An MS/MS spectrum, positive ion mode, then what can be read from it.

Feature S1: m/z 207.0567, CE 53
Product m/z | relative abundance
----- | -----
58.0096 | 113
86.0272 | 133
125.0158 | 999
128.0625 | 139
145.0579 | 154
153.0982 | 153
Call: Ion formula C12H12ClO+; adduct and structure open. Another ion of the same compound would help confirm this. Confidence 0.97. RT 1778 s.

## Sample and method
Source: Rattus norvegicus
MS platform: Thermo Q Exactive Orbitrap
Study design: Untargeted serum metabolomics of rats tested the effect of chronic social isolation, a depression model, and of chronic fluoxetine treatment. Group-housed control and isolated rats received fluoxetine or saline vehicle for 3 weeks.
Material: serum
Time: 3 weeks treatment
Treatment: vehicle (saline)
Health: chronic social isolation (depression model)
Sample: group: Chronic social isolation
Study: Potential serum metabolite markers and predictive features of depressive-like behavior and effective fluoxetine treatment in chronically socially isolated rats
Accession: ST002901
